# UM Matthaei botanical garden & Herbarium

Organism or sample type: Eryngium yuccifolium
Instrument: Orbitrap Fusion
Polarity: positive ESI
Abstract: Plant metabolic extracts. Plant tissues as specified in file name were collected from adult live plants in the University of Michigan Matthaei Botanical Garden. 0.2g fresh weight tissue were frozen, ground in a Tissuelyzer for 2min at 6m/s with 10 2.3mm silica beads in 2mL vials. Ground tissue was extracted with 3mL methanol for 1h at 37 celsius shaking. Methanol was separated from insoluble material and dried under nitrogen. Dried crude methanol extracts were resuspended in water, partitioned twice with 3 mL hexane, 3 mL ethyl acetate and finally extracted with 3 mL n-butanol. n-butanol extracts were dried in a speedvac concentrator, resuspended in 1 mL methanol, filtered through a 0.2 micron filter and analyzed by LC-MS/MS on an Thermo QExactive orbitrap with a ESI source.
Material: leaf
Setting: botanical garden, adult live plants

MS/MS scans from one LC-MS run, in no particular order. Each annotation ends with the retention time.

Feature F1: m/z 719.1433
**++++ (over 70%)** 389.1057 [C14H22NaO11+], 719.1426 [C30H32NaO19+ precursor]
**+++ (30 to 70%)** 675.1523
**++ (10 to 30%)** 433.0961 [C15H22NaO13+]
**+ (up to 10%)** 83.0228, 155.9280, 245.0636 [C8H14NaO7+], 306.2500, 309.0367, 347.0963 [C12H20NaO10+], 553.1002, 622.5005, 633.1453 [C27H30NaO16+ loss of C3H2O3], 674.1638
Result: Ion C30H32NaO19+, likely [M+Na]+ of C30H32O19; structure open. Likely class: Flavonoids. (p = 0.96). Retention time: 4.4 min.

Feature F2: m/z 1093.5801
**++++ (over 70%)** 439.3573 [C30H47O2+]
**+++ (30 to 70%)** 115.0393 [C5H7O3+], 133.0498 [C5H9O4+], 421.3468 [C30H45O+]
**++ (10 to 30%)** 85.0290 [C4H5O2+], 97.0289 [C5H5O2+], 127.0396 [C6H7O3+], 145.0497 [C6H9O4+], 163.0601 [C6H11O5+], 189.1640 [C14H21+], 191.1792 [C14H23+], 201.1646 [C15H21+], 231.1739, 403.3366 [C30H43+], 457.3652, 895.5037
**+ (up to 10%)** 87.0446 [C4H7O2+], 187.1487 [C14H19+], 199.1482 [C15H19+], 203.1795 [C15H23+], 207.1744 [C14H23O+], 213.1635 [C16H21+], 215.1798 [C16H23+], 217.1590 [C15H21O+], 259.0821 [C11H15O7+], 295.1024 [C11H19O9+], 325.1132 [C12H21O10+], 877.4933
Result: Ion C53H89O23+, likely [M+H]+ of C53H88O23; structure open. Likely class: Prenol lipids. (p = 0.96). Retention time: 4.7 min.

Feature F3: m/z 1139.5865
**++++ (over 70%)** 437.3415 [C30H45O2+]
**+++ (30 to 70%)** 85.0290 [C4H5O2+], 145.0496 [C6H9O4+], 419.3307 [C30H43O+], 455.3526 [C30H47O3+]
**++ (10 to 30%)** 127.0391 [C6H7O3+], 163.0602 [C6H11O5+], 191.1794 [C14H23+], 247.1687, 325.1129 [C12H21O10+], 401.3206 [C30H41+], 407.3310 [C29H43O+], 473.3621
**+ (up to 10%)** 95.0860 [C7H11+], 97.0289 [C5H5O2+], 109.1016 [C8H13+], 121.1014 [C9H13+], 189.1639 [C14H21+], 199.1478 [C15H19+], 203.1799 [C15H23+], 211.1477, 213.1639 [C16H21+], 215.1798 [C16H23+], 229.1590 [C16H21O+], 311.2359, 389.3214 [C29H41+], 425.3430 [C29H45O2+], 617.4018
Result: Ion C54H91O25+, likely [M+H]+ of C54H90O25; structure open. (p = 0.97). Retention time: 4.7 min.

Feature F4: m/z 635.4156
**++++ (over 70%)** 455.3523 [C30H47O3+ loss of C6H12O6]
**+++ (30 to 70%)** 191.1796 [C14H23+], 353.2477 [C24H33O2+], 437.3419 [C30H45O2+ loss of C6H14O7]
**++ (10 to 30%)** 95.0861 [C7H11+], 109.1016 [C8H13+], 121.1014 [C9H13+], 135.1168 [C10H15+], 149.1324 [C11H17+], 163.1481 [C12H19+], 185.1324 [C14H17+], 187.1482 [C14H19+], 189.1638 [C14H21+], 201.1639 [C15H21+], 203.1434 [C14H19O+], 217.1954 [C16H25+], 371.2578 [C24H35O3+], 391.3362 [C29H43+], 409.3465 [C29H45O+], 419.3296
**+ (up to 10%)** 81.0704 [C6H9+], 85.0292 [C4H5O2+], 123.1171 [C9H15+], 137.1325 [C10H17+], 203.1790, 215.1440 [C15H19O+], 219.2110 [C16H27+], 455.2224
Result: Ion C36H59O9+, likely [M+H]+ of C36H58O9; structure open. (p = 0.91). Retention time: 4.9 min.

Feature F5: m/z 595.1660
**++++ (over 70%)** 287.0552 [C15H11O6+], 303.0500 [C15H11O7+]
**++ (10 to 30%)** 71.0499 [C4H7O+], 85.0290 [C4H5O2+]
**+ (up to 10%)** 57.0343 [C3H5O+], 111.0444, 127.0394, 129.0548 [C6H9O3+], 145.0497, 433.1132 [C21H21O10+ loss of C6H10O5], 449.1082 [C21H21O11+ loss of C6H10O4]
Result: [M+H]+ of Quercetin-3,7-O-alpha-L-dirhamnopyranoside (C27H30O15); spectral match. CC1OC(Oc2cc(O)c3c(=O)c(OC4OC(C)C(O)C(O)C4O)c(-c4ccc(O)c(O)c4)oc3c2)C(O)C(O)C1O A positional isomer or stereoisomer could give the same spectrum. (Phenylpropanoids and polyketides / Flavonoids). Retention time: 4.2 min.

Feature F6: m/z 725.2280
**++++ (over 70%)** 287.0551 [C15H11O6+]
**+++ (30 to 70%)** 85.0290 [C4H5O2+]
**++ (10 to 30%)** 71.0499 [C4H7O+], 129.0548 [C6H9O3+], 433.1133 [C21H21O10+]
**+ (up to 10%)** 57.0343, 69.0343, 73.0291, 75.0447, 83.0497, 95.0497, 99.0444, 111.0444 [C6H7O2+], 117.0549 [C5H9O3+], 127.0390, 147.0652, 153.0548, 163.0601 [C6H11O5+], 171.0652, 239.0915, 275.1131, 329.0659 [C17H13O7+], 353.0649, 379.0813, 397.0918 [C21H17O8+], 415.1027 [C21H19O9+], 579.1722
Result: Ion C33H41O18+, likely [M+H]+ of C33H40O18; structure open. Likely class: Flavonoids. (p = 0.99). Retention time: 4.4 min.
Possible structures for C33H40O18 [M+H]+ (probability): Kaempferol-3-Rhamnoside-4''-Rhamnoside-7-Rhamnoside, CC1OC(Oc2cc(O)c3c(=O)c(OC4OC(C)C(OC5OC(C)C(O)C(O)C5O)C(O)C4O)c(-c4ccc(O)cc4)oc3c2)C(O)C(O)C1O (0.05) | CC1OC(OC2C(C)OC(Oc3c(-c4ccc(O)cc4)oc4cc(O)cc(O)c4c3=O)C(OC3OC(C)C(O)C(O)C3O)C2O)C(O)C(O)C1O (in silico) (0.05) | CC1OC(Oc2cc(O)c3c(=O)c(OC4OC(C)C(O)C(O)C4OC4OC(C)C(O)C(O)C4O)c(-c4ccc(O)cc4)oc3c2)C(O)C(O)C1O (0.04) | something else (0.86)

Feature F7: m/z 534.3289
**++++ (over 70%)** 227.1754 [C12H23N2O2+], 298.2127 [C15H28N3O3+]
**+++ (30 to 70%)** 86.0970 [C5H12N+], 143.0816 [C6H11N2O2+], 166.0864 [C9H12NO2+], 199.1806 [C11H23N2O+]
**++ (10 to 30%)** 115.0869 [C5H11N2O+], 237.1234 [C12H17N2O3+], 256.1653, 308.1606 [C15H22N3O4+], 341.2546 [C17H33N4O3+ loss of C10H11NO3], 369.2491
**+ (up to 10%)** 69.0707, 120.0811 [C8H10N+], 157.1338, 185.1285 [C9H17N2O2+], 211.1440, 253.1916 [C14H25N2O2+], 290.1489, 324.2289, 375.2390, 403.2344, 421.2440, 534.3286 [C27H44N5O6+ precursor]
Result: Ion C27H44N5O6+, likely [M+H]+ of C27H43N5O6; structure open. Likely class: Polypeptides. (p = 1.00). Retention time: 4.6 min.
Possible structures for C27H43N5O6 [M+H]+ (probability): CC(C)CC(N)C(=O)NC(CC(C)C)C(=O)NC(C)C(=O)NC(C)C(=O)NC(Cc1ccccc1)C(=O)O (in silico) (0.08) | CCC(C)C(N)C(=O)NC(CC(C)C)C(=O)NC(C)C(=O)NC(C)C(=O)NC(Cc1ccccc1)C(=O)O (in silico) (0.03) | something else (0.89)

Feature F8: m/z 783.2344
**++++ (over 70%)** 287.0552 [C15H11O6+]
**+++ (30 to 70%)** 85.0290 [C4H5O2+], 109.0288 [C6H5O2+], 127.0392 [C6H7O3+], 187.0603 [C8H11O5+], 205.0708 [C8H13O6+]
**++ (10 to 30%)** 69.0343 [C4H5O+], 81.0341 [C5H5O+], 97.0289 [C5H5O2+], 145.0497 [C6H9O4+], 433.1131 [C21H21O10+]
**+ (up to 10%)** 57.0344, 61.0293, 71.0500, 73.0291, 99.0445 [C5H7O2+], 103.0394, 111.0444, 115.0393, 129.0547, 133.0497 [C5H9O4+], 169.0497 [C8H9O4+], 175.0605, 203.0550, 329.0654, 353.0653, 397.0931 [C21H17O8+], 415.1026
Result: Ion C35H43O20+, likely [M+H]+ of C35H42O20; structure open. Likely class: Flavonoids. (p = 1.00). Retention time: 4.5 min.
Possible structures for C35H42O20 [M+H]+ (probability): CC(=O)OCC1OC(OC2C(O)C(C)OC(Oc3c(-c4ccc(O)cc4)oc4cc(OC5OC(C)C(O)C(O)C5O)cc(O)c4c3=O)C2O)C(O)C(O)C1O (in silico) (0.13) | CC(=O)OCC1OC(Oc2c(-c3ccc(O)cc3)oc3cc(OC4OC(C)C(O)C(O)C4O)cc(O)c3c2=O)C(OC2OC(C)C(O)C(O)C2O)C(O)C1O (0.03) | something else (0.84)

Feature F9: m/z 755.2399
**++++ (over 70%)** 287.0553 [C15H11O6+]
**+++ (30 to 70%)** 69.0343 [C4H5O+], 85.0291 [C4H5O2+], 161.0446 [C6H9O5+]
**++ (10 to 30%)** 87.0448 [C4H7O2+], 97.0289 [C5H5O2+], 113.0602 [C6H9O2+], 115.0393 [C5H7O3+], 291.1067, 433.1141 [C21H21O10+]
**+ (up to 10%)** 59.0501, 71.0499 [C4H7O+], 73.0290 [C3H5O2+], 83.0498 [C5H7O+], 95.0495 [C6H7O+], 99.0443 [C5H7O2+], 127.0393 [C6H7O3+], 129.0550 [C6H9O3+], 131.0704, 133.0499 [C5H9O4+], 141.0546, 143.0341, 145.0498 [C6H9O4+], 159.0657 [C7H11O4+], 175.0607, 181.0496 [C9H9O4+], 187.0609, 199.0604 [C9H11O5+]
Result: Ion C34H43O19+, likely [M+H]+ of C34H42O19; structure open. Likely class: Flavonoids. (p = 0.98). Retention time: 4.6 min.

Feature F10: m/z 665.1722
**++++ (over 70%)** 287.0552 [C15H11O6+]
**++ (10 to 30%)** 71.0499 [C4H7O+], 111.0444 [C6H7O2+], 129.0548 [C6H9O3+], 271.0603 [C15H11O5+]
**+ (up to 10%)** 69.0342, 83.0498 [C5H7O+], 85.0290 [C4H5O2+], 87.0082 [C3H3O3+], 87.0446, 105.0187 [C3H5O4+], 143.0338, 157.0492, 215.0547 [C9H11O6+], 244.1499, 433.1127 [C21H21O10+], 493.0763, 519.1135 [C24H23O13+ loss of C6H10O4], 532.9310
Result: Ion C30H33O17+, likely [M+H]+ of C30H32O17; structure open. Likely class: Flavonoids. (p = 0.99). Retention time: 4.8 min.
Possible structures for C30H32O17 [M+H]+ (probability): CC1OC(Oc2cc(O)c3c(=O)c(OC4OC(C)C(OC(=O)CC(=O)O)C(O)C4O)c(-c4ccc(O)cc4)oc3c2)C(O)C(O)C1O (in silico) (0.13) | something else (0.87)

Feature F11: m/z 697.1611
**++++ (over 70%)** 287.0551 [C15H11O6+]
**++ (10 to 30%)** 85.0290 [C4H5O2+], 127.0392 [C6H7O3+]
**+ (up to 10%)** 69.0343, 81.0341, 87.0083, 97.0289 [C5H5O2+], 99.0445, 105.0187 [C3H5O4+], 109.0287 [C6H5O2+], 145.0497 [C6H9O4+], 159.0288, 231.0501
Result: Composition C30H33O19+; not identified further. Likely class: Flavonoids. (p = 1.00). Retention time: 4.4 min.

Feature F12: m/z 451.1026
**++++ (over 70%)** 287.0551 [C15H11O6+ loss of C9H8O3], 451.1025 [C24H19O9+ precursor]
**+++ (30 to 70%)** 433.0918 [C24H17O8+ loss of H2O]
**++ (10 to 30%)** 391.0814 [C22H15O7+ loss of C2H4O2]
**+ (up to 10%)** 72.0816, 120.0808, 123.0447 [C7H7O2+], 165.0549, 177.0549, 193.0973, 221.0918, 231.1695, 288.0592, 289.0602, 313.0345 [C16H9O7+ loss of C8H10O2], 313.0707 [C17H13O6+ loss of C7H6O3], 331.0460, 339.0499, 357.0614, 433.0459
Result: Composition C24H19O9+; not identified further. Possibly formed in the source. (p = 0.96). Retention time: 4.2 min.

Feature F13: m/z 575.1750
**++++ (over 70%)** 137.0599 [C8H9O2+]
**+++ (30 to 70%)** 297.1119, 309.1123 [C19H17O4+]
**++ (10 to 30%)** 85.0291 [C4H5O2+], 123.0442 [C7H7O2+], 127.0392 [C6H7O3+], 147.0441 [C9H7O2+], 159.0291 [C6H7O5+], 161.0600 [C10H9O2+], 163.0755 [C10H11O2+], 173.0602 [C11H9O2+], 277.0861 [C18H13O3+], 279.0998, 575.1703
**+ (up to 10%)** 55.0187, 69.0342 [C4H5O+], 81.0340 [C5H5O+], 99.0446 [C5H7O2+], 105.0187 [C3H5O4+], 109.0289 [C6H5O2+], 131.0496 [C9H7O+], 185.0596 [C12H9O2+], 321.1124 [C20H17O4+], 362.8033, 434.3546
Result: Composition C28H31O13+; not identified further. (p = 0.95). Retention time: 4.3 min.

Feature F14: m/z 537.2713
**++++ (over 70%)** 120.0811 [C8H10N+], 468.2132 [C25H30N3O6+ loss of C4H7N]
**+++ (30 to 70%)** 70.0659 [C4H8N+], 248.1282 [C14H18NO3+], 395.1966 [C23H27N2O4+ loss of C6H10N2O2], 509.2758 [C28H37N4O5+ loss of CO], 537.2711 [C29H37N4O6+ precursor]
**++ (10 to 30%)** 115.0870 [C5H11N2O+], 138.1278 [C9H16N+], 202.1228 [C13H16NO+], 209.1289 [C11H17N2O2+], 329.1497 [C18H21N2O4+], 440.2182 [C24H30N3O5+ loss of C5H7NO]
**+ (up to 10%)** 136.0755, 181.1333, 182.0815, 182.1413, 231.1018 [C14H15O3+], 259.1445 [C15H19N2O2+], 265.1542, 275.1395 [C15H19N2O3+], 321.1455 [C16H21N2O5+], 349.1897, 362.2086 [C19H28N3O4+ loss of C10H9NO2], 390.2021, 422.2083, 464.2541, 519.2639
Result: Ion C29H37N4O6+, likely [M+H]+ of C29H36N4O6; structure open. Likely class: Carboxylic acids and derivatives. (p = 0.98). Retention time: 4.5 min.

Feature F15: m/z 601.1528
**++++ (over 70%)** 455.0953 [C21H20NaO10+ loss of C6H10O4]
**+++ (30 to 70%)** 309.0370 [C15H10NaO6+], 601.1534 [C27H30NaO14+ precursor]
**++ (10 to 30%)** 169.0474 [C6H10NaO4+]
**+ (up to 10%)** 57.9542, 59.0775, 77.9851, 102.8788, 121.0780, 134.9954, 147.0445 [C9H7O2+], 224.1635, 308.0296, 341.1335
Result: [M+Na]+ of C27H30O14: Kaempferitrin, CC1OC(Oc2cc(O)c3c(=O)c(OC4OC(C)C(O)C(O)C4O)c(-c4ccc(O)cc4)oc3c2)C(O)C(O)C1O, or an isomer much like it. Likely class: Flavonoids. (p = 0.95). Retention time: 4.4 min.
Possible structures for C27H30O14 [M+Na]+ (probability): Kaempferitrin, CC1OC(Oc2cc(O)c3c(=O)c(OC4OC(C)C(O)C(O)C4O)c(-c4ccc(O)cc4)oc3c2)C(O)C(O)C1O (0.38) | CC(O)C1OC(Oc2c(-c3ccc(O)cc3)oc3cc(OC4OC(C)C(O)C(O)C4O)cc(O)c3c2=O)C(O)C1O (0.04) | something else (0.58)

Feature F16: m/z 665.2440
**++++ (over 70%)** 137.0598 [C8H9O2+]
**+++ (30 to 70%)** 85.0290 [C4H5O2+], 175.0755 [C11H11O2+], 311.1280 [C19H19O4+], 323.1281 [C20H19O4+]
**++ (10 to 30%)** 97.0288 [C5H5O2+], 127.0392 [C6H7O3+], 145.0499 [C6H9O4+], 161.0598 [C10H9O2+], 163.0755 [C10H11O2+], 199.0756 [C13H11O2+], 279.1017 [C18H15O3+], 291.1019 [C19H15O3+]
**+ (up to 10%)** 61.0293, 69.0342 [C4H5O+], 81.0341, 91.0395, 99.0448, 109.0289 [C6H5O2+], 131.0493, 187.0756 [C12H11O2+], 201.0911, 251.1063, 259.0763, 263.1065 [C18H15O2+], 292.1096, 295.1332, 325.1437 [C20H21O4+]
Result: Composition C32H41O15+; not identified further. Likely class: 2-arylbenzofuran flavonoids. (p = 0.99). Retention time: 4.4 min.

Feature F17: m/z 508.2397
**++++ (over 70%)** 207.1381 [C13H19O2+], 225.1485 [C13H21O3+], 243.1592 [C13H23O4+]
**+++ (30 to 70%)** 85.0291 [C4H5O2+], 121.1013 [C9H13+], 127.0393 [C6H7O3+], 161.1326 [C12H17+], 179.1430 [C12H19O+], 189.1275 [C13H17O+]
**++ (10 to 30%)** 99.0446 [C5H7O2+], 105.0187 [C3H5O4+], 107.0859 [C8H11+], 109.0288 [C6H5O2+], 109.1015 [C8H13+], 123.0809 [C8H11O+], 137.0963 [C9H13O+], 145.0499 [C6H9O4+], 147.1169 [C11H15+], 149.0964 [C10H13O+], 151.1120 [C10H15O+], 159.0290 [C6H7O5+], 163.1113 [C11H15O+], 165.1274 [C11H17O+], 169.1223 [C10H17O2+], 181.1228 [C11H17O2+]
**+ (up to 10%)** 97.0290 [C5H5O2+], 109.0651 [C7H9O+], 151.0747
Result: Ion C22H38NO12+, likely [M+NH4]+ of C22H34O12; structure open. (p = 0.98). Retention time: 4.2 min.

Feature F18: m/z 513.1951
**++++ (over 70%)** 513.1948 [C22H34NaO12+ precursor]
**+++ (30 to 70%)** 469.2055 [C21H34NaO10+ loss of CO2]
**+ (up to 10%)** 177.0546 [C10H9O3+], 247.1293, 265.1411 [C13H22NaO4+], 289.0527, 427.1936 [C19H32NaO9+ loss of C3H2O3], 451.1931, 495.1849 [C22H32NaO11+ loss of H2O]
Result: Ion C22H34NaO12+, likely [M+Na]+ of C22H34O12; structure open. (p = 0.92). Retention time: 4.2 min.

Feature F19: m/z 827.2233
**++++ (over 70%)** 287.0552 [C15H11O6+]
**+++ (30 to 70%)** 127.0392 [C6H7O3+]
**++ (10 to 30%)** 85.0290 [C4H5O2+], 97.0289 [C5H5O2+], 105.0187 [C3H5O4+], 109.0288 [C6H5O2+], 145.0497 [C6H9O4+], 433.1133 [C21H21O10+]
**+ (up to 10%)** 69.0342, 71.0499, 73.0291, 81.0342, 87.0083 [C3H3O3+], 99.0446, 111.0445, 147.0290, 159.0289 [C6H7O5+], 189.0393, 213.0391, 231.0500 [C9H11O7+], 249.0608, 329.0658, 353.0648, 379.0802, 397.0919, 415.1022
Result: Composition C36H43O22+; not identified further. Likely class: Flavonoids. (p = 0.98). Retention time: 4.4 min.

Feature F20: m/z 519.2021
**++++ (over 70%)** 137.0599 [C8H9O2+]
**++ (10 to 30%)** 161.0601 [C10H9O2+], 321.1129 [C20H17O4+ loss of C10H14O4], 335.1277 [C21H19O4+ loss of C9H12O4], 347.1280 [C22H19O4+ loss of C8H12O4], 365.1389 [C22H21O5+ loss of C8H10O3], 448.1516 [C26H24O7+•], 501.1915 [C30H29O7+ loss of H2O], 519.1957
**+ (up to 10%)** 151.0756 [C9H11O2+], 175.0754, 187.0750 [C12H11O2+], 191.0707 [C11H11O3+], 285.1113, 297.1138 [C18H17O4+], 299.0622, 309.1119 [C19H17O4+], 315.0988, 320.1052, 323.1298 [C20H19O4+ loss of C10H12O4], 339.1224, 377.1392 [C23H21O5+ loss of C7H10O3], 395.1487 [C23H23O6+ loss of C7H8O2], 430.1415, 439.1533, 471.1792, 483.1793, 489.1910
Result: Composition C30H31O8+; not identified further. (p = 0.93). Retention time: 4.0 min.

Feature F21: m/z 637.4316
**++++ (over 70%)** 439.3577 [C30H47O2+ loss of C6H14O7]
**++ (10 to 30%)** 421.3459, 457.3703 [C30H49O3+ loss of C6H12O6]
**+ (up to 10%)** 85.0292, 187.1481, 189.1644 [C14H21+], 191.1798 [C14H23+], 203.1803 [C15H23+], 207.1747 [C14H23O+], 213.1635 [C16H21+], 217.1592 [C15H21O+], 231.1743 [C16H23O+], 260.0583, 287.2336, 300.7091, 362.9021, 378.9661, 395.3307 [C28H43O+], 409.3434
Result: Ion C36H61O9+, likely [M+H]+ of C36H60O9; structure open. Likely class: Prenol lipids. (p = 0.96). Retention time: 4.7 min.

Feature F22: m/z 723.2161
**++++ (over 70%)** 287.0552 [C15H11O6+]
**++ (10 to 30%)** 71.0499 [C4H7O+], 85.0290 [C4H5O2+], 99.0446 [C5H7O2+], 129.0549 [C6H9O3+], 145.0497 [C6H9O4+]
**+ (up to 10%)** 57.0342, 69.0343, 73.0289, 75.0448, 83.0497, 87.0446, 101.0239 [C4H5O3+], 111.0442, 127.0394 [C6H7O3+], 157.0491, 175.0607, 181.0496, 397.0926, 433.1138 [C21H21O10+]
Result: Ion C33H39O18+, likely [M+H]+ of C33H38O18; structure open. Likely class: Flavonoids. (p = 0.95). Retention time: 4.7 min.
Possible structures for C33H38O18 [M+H]+ (probability): CC1OC(Oc2cc(O)c3c(=O)c(OC4OC(C)C(OC(=O)CC(C)(O)CC(=O)O)C(O)C4O)c(-c4ccc(O)cc4)oc3c2)C(O)C(O)C1O (in silico) (0.19) | something else (0.81)
